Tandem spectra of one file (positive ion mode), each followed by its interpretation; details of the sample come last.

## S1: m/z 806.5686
184.0730 = 100% (C5H15NO4P+), 806.5609 = 6%, 86.0969 = 5% (C5H12N+), 226.9225 = 2%
Identity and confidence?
phosphatidylcholine; PC 38:6; C46H80NO8P; [M+H]+. Eluted at 22.9 min. Energy setting: 25.

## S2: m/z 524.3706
184.0726 = 100% (C9H12O4+•), 104.1073 = 68% (C5H14NO+), 524.3706 = 39% (C26H55NO7P+ precursor), 495.8340 = 26%, 301.2159 = 19%, 290.3051 = 14%, 336.0480 = 13%, 301.2479 = 12%, 81.0470 = 12%, 339.3068 = 11% (C25H39+)
What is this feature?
Fragments are those of a lysophosphatidylcholine. Mass fits LPC 18:0, C26H54NO7P, as [M+H]+. Branching and the place of the chain on the backbone are not determined. Eluted at 22.9 min. Energy setting: 25.

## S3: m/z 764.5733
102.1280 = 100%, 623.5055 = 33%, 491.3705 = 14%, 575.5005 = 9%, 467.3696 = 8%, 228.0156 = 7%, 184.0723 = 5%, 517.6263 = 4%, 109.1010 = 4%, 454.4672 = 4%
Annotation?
Not annotated. Eluted at 22.9 min. Energy setting: 25.

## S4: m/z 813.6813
184.0731 = 100% (C5H15NO4P+), 301.2258 = 8%, 185.0767 = 5%, 628.5383 = 4%, 124.1405 = 3%
Which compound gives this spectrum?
SM 42:2;O2, C47H93N2O6P, [M+H]+; sphingomyelin by its class-specific fragments. Sum composition; the individual chains are not resolved. Eluted at 22.7 min. Energy setting: 25.

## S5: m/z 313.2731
313.2732 = 100% (C19H37O3+ precursor), 95.0857 = 20% (C7H11+), 301.2258 = 14%, 109.1008 = 13% (C8H13+), 271.2267 = 11% (C16H31O3+ (loss of C3H6)), 81.0702 = 11% (C6H9+), 83.0859 = 9% (C6H11+), 85.1015 = 8% (C6H13+), 217.1934 = 6%, 135.1172 = 5% (C10H15+)
What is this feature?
The ion is C19H37O3+. Possibly formed in the source. Eluted at 22.9 min. Energy setting: 25.

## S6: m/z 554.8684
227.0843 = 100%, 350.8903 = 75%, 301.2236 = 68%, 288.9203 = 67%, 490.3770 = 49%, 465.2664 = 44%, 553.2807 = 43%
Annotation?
No annotation. Eluted at 22.9 min. Energy setting: 25.

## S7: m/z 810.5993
184.0730 = 100% (C5H15NO4P+), 810.6080 = 5% (C46H85NO8P+ precursor), 86.0968 = 3%
Identity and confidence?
PC 38:4, C46H84NO8P, [M+H]+; phosphatidylcholine by its class-specific fragments. Sum composition; the individual chains are not resolved. Eluted at 22.7 min. Energy setting: 25.

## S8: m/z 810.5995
184.0731 = 100% (C5H15NO4P+), 810.6023 = 6% (C46H85NO8P+ precursor), 86.0965 = 5% (C5H12N+)
What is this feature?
Level 3: PC 38:4 | C46H84NO8P | [M+H]+. Eluted at 22.9 min. Energy setting: 25.

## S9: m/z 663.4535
495.2648 = 100% (C30H40O4P+), 551.3273 = 70% (C34H48O4P+), 607.3902 = 41% (C38H56O4P+ (loss of C4H8)), 439.2028 = 24% (C26H32O4P+), 663.4534 = 11% (C42H64O4P+ precursor), 342.3074 = 4%, 341.3029 = 3%, 383.1373 = 2%, 551.2285 = 2%
Which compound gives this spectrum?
Putatively Tris(2,4-di-tert-butylphenyl)phosphate (C42H63O4P, [M+H]+): CC(C)(C)c1ccc(OP(=O)(Oc2ccc(C(C)(C)C)cc2C(C)(C)C)Oc2ccc(C(C)(C)C)cc2C(C)(C)C)c(C(C)(C)C)c1 Stereochemistry is not determined. Eluted at 22.8 min. Energy setting: 25.

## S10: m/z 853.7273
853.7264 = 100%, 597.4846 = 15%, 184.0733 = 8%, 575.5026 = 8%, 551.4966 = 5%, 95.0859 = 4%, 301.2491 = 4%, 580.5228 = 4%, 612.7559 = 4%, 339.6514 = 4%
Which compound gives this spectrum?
No confident match or formula. Eluted at 22.8 min. Energy setting: 25.

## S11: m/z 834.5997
184.0730 = 100% (C5H15NO4P+), 834.5956 = 9% (C48H85NO8P+ precursor), 86.0969 = 6% (C5H12N+), 301.2416 = 6%, 425.7057 = 3%, 346.0191 = 3%, 168.0553 = 3%
Identity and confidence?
Fragments are those of a phosphatidylcholine. Mass fits PC 40:6, C48H84NO8P, as [M+H]+. Eluted at 22.8 min. Energy setting: 25.

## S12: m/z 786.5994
184.0730 = 100% (C5H15NO4P+), 786.5983 = 7% (C44H85NO8P+ precursor), 86.0969 = 3%
What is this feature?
The ion is C44H85NO8P+. Eluted at 22.8 min. Energy setting: 25.

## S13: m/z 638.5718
603.5334 = 100% (C39H71O4+ (loss of H2O + NH3)), 341.3035 = 66%, 337.2723 = 48%, 339.2878 = 41%, 301.2436 = 35%, 301.2101 = 32%, 184.0745 = 28%, 144.9072 = 19%, 450.9146 = 17%, 168.0551 = 17%
What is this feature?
Level 3: DG 36:2 | C39H72O5 | [M+NH4]+. Eluted at 22.8 min. Energy setting: 25.

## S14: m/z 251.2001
251.2007 = 100% (C16H27O2+ precursor), 233.1896 = 34% (C16H25O+ (loss of H2O)), 93.0700 = 33% (C7H9+), 95.0859 = 30% (C7H11+), 215.1776 = 29%, 135.1164 = 28% (C10H15+), 121.1012 = 27% (C9H13+), 119.0854 = 25% (C9H11+), 81.0704 = 23% (C6H9+), 149.0957 = 23% (C10H13O+)
Annotation?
The ion is C16H27O2+. Eluted at 22.8 min. Energy setting: 25.

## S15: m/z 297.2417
279.2316 = 100% (C18H31O2+ (loss of H2O)), 261.2211 = 28% (C18H29O+ (loss of 2 H2O)), 95.0857 = 25% (C7H11+), 81.0704 = 18% (C6H9+), 243.2095 = 17%, 135.1165 = 14% (C10H15+), 100.0757 = 14%, 232.9278 = 13%, 141.1282 = 11% (C9H17O+), 131.0859 = 11% (C10H11+)
Which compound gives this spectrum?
The ion is C18H33O3+. Eluted at 22.8 min. Energy setting: 25.

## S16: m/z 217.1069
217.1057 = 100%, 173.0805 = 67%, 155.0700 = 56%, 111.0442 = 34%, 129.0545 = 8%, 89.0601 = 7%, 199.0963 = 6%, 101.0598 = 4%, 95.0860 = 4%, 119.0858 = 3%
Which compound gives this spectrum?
No confident match or formula. Eluted at 22.8 min. Energy setting: 25.

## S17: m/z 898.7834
601.5176 = 100% (C39H69O4+), 599.5024 = 55% (C39H67O4+), 95.0858 = 16% (C7H11+), 81.0703 = 14% (C6H9+), 109.1013 = 10% (C8H13+), 577.5143 = 10%, 263.2371 = 8% (C18H31O+), 123.1169 = 8% (C9H15+), 265.2516 = 7%, 83.0860 = 7% (C6H11+)
Annotation?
triacylglycerol; TG 54:5; C57H100O6; [M+NH4]+. Eluted at 22.7 min. Energy setting: 25.

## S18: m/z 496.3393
184.0731 = 100% (C5H15NO4P+), 104.1072 = 64% (C5H14NO+), 496.3390 = 34% (C24H51NO7P+ precursor), 478.3273 = 13%, 301.2392 = 7% (C17H33O4+), 86.0965 = 7% (C5H12N+), 89.0599 = 5%, 440.2033 = 3%, 313.2724 = 3%, 133.0858 = 3%
Which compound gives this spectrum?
Level 3: LPC 16:0 | C24H50NO7P | [M+H]+. Eluted at 22.8 min. Energy setting: 25.

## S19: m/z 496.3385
184.0728 = 100% (C5H15NO4P+), 104.1073 = 68% (C5H14NO+), 496.3400 = 45% (C24H51NO7P+ precursor), 283.1749 = 17%, 89.0597 = 16%, 478.3270 = 13%, 133.0856 = 13%, 301.2456 = 13%, 301.2069 = 12%, 209.2256 = 8%
Identity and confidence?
Fragments are those of a lysophosphatidylcholine. Mass fits LPC 16:0, C24H50NO7P, as [M+H]+. Eluted at 22.7 min. Energy setting: 25.

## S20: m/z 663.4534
495.2651 = 100% (C30H40O4P+), 551.3275 = 71% (C34H48O4P+), 607.3902 = 38% (C38H56O4P+ (loss of C4H8)), 439.2025 = 22% (C26H32O4P+), 663.4499 = 9% (C42H64O4P+ precursor), 341.3042 = 4%, 383.1399 = 3% (C22H24O4P+), 342.3087 = 2%
Annotation?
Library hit: Tris(2,4-di-tert-butylphenyl)phosphate; C42H63O4P; [M+H]+; c1(C(C)(C)C)cc(C(C)(C)C)ccc1OP(=O)(Oc1ccc(C(C)(C)C)cc1C(C)(C)C)Oc1ccc(C(C)(C)C)cc1C(C)(C)C. Eluted at 22.9 min. Energy setting: 25.

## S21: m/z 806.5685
184.0729 = 100% (C5H15NO4P+), 86.0969 = 4% (C5H12N+), 806.5690 = 4% (C46H81NO8P+ precursor), 124.9999 = 3%
Best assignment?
[M+H]+ of PC 38:6, C46H80NO8P. Eluted at 22.8 min. Energy setting: 25.

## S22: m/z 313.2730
313.2728 = 100% (C19H37O3+ precursor), 95.0857 = 15% (C7H11+), 85.1013 = 12% (C6H13+), 81.0704 = 11% (C6H9+), 109.1011 = 10% (C8H13+), 271.2253 = 9%, 83.0857 = 9% (C6H11+), 301.2127 = 9%, 97.1014 = 6% (C7H13+), 85.0651 = 5% (C5H9O+)
What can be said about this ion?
The ion is C19H37O3+. Possibly formed in the source. Eluted at 22.8 min. Energy setting: 25.

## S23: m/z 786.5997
184.0729 = 100% (C5H15NO4P+), 786.5951 = 5% (C44H85NO8P+ precursor), 86.0968 = 4%, 229.1114 = 2%, 125.0003 = 2%
Annotation?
Fragments are those of a phosphatidylcholine. Mass fits PC 36:2, C44H84NO8P, as [M+H]+. Eluted at 22.9 min. Energy setting: 25.

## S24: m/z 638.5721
603.5347 = 100% (C39H71O4+ (loss of H2O + NH3)), 337.2723 = 62%, 341.3046 = 44% (C21H41O3+), 339.2887 = 40% (C21H39O3+), 184.0727 = 29%, 81.0700 = 26% (C6H9+), 301.2200 = 21%, 318.9187 = 16%
Identity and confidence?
DG 36:2, C39H72O5, [M+NH4]+; diacylglycerol by its class-specific fragments. Eluted at 22.7 min. Energy setting: 25.

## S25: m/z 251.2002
251.2012 = 100% (C16H27O2+ precursor), 215.1797 = 38% (C16H23+ (loss of 2 H2O)), 81.0704 = 35% (C6H9+), 233.1900 = 30% (C16H25O+ (loss of H2O)), 95.0861 = 28% (C7H11+), 135.1172 = 26% (C10H15+), 121.1010 = 26% (C9H13+), 133.1011 = 23% (C10H13+), 113.0963 = 23% (C7H13O+), 107.0854 = 22% (C8H11+)
Identity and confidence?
The ion is C16H27O2+. Eluted at 22.9 min. Energy setting: 25.

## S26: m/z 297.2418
279.2314 = 100% (C18H31O2+ (loss of H2O)), 95.0859 = 32% (C7H11+), 81.0704 = 19% (C6H9+), 121.1011 = 18% (C9H13+), 135.1173 = 18% (C10H15+), 109.1011 = 16% (C8H13+), 261.2218 = 16% (C18H29O+ (loss of 2 H2O)), 141.1270 = 15% (C9H17O+), 297.2433 = 13% (C18H33O3+ precursor), 243.2112 = 13% (C18H27+ (loss of 3 H2O))
Which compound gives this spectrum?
The ion is C18H33O3+. Eluted at 22.9 min. Energy setting: 25.

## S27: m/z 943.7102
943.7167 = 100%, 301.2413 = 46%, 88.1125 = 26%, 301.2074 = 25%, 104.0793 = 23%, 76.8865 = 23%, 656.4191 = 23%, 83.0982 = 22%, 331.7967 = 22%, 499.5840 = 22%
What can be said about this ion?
Not annotated. Eluted at 22.7 min. Energy setting: 25.

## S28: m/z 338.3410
338.3408 = 100% (C22H44NO+ precursor), 83.0859 = 42% (C6H11+), 144.9140 = 28%, 168.0686 = 28%, 88.1123 = 25% (C5H14N+), 97.1018 = 25% (C7H13+), 110.9495 = 21%
Identity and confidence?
The ion is C22H44NO+. Eluted at 22.8 min. Energy setting: 25.

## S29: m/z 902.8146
603.5328 = 100%, 605.5522 = 23% (C39H73O4+), 601.5186 = 17% (C39H69O4+), 602.5209 = 15%, 95.0858 = 11% (C7H11+), 265.2514 = 9%, 81.0704 = 8% (C6H9+), 575.5018 = 7%, 83.0860 = 7% (C6H11+), 604.5363 = 6%
What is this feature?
Lipid: TG 54:3 (C57H104O6, [M+NH4]+). Eluted at 22.9 min. Energy setting: 25.

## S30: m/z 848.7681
575.5020 = 100% (C37H67O4+), 551.5013 = 40%, 549.4848 = 14%, 577.5161 = 13%, 95.0860 = 11% (C7H11+), 81.0704 = 8% (C6H9+), 239.2366 = 6% (C16H31O+), 109.1015 = 6% (C8H13+), 83.0862 = 5% (C6H11+), 263.2374 = 5% (C18H31O+)
Identity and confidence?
Lipid: TG 50:2 (C53H98O6, [M+NH4]+). Eluted at 22.8 min. Energy setting: 25.

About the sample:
Source: Mus musculus
Acquired on: Thermo Q Exactive Plus Orbitrap
Genotype: wild type
Method: positive mode, reversed phase C18
Material: liver
Treatment: 24 h fasting, no NAC
Sample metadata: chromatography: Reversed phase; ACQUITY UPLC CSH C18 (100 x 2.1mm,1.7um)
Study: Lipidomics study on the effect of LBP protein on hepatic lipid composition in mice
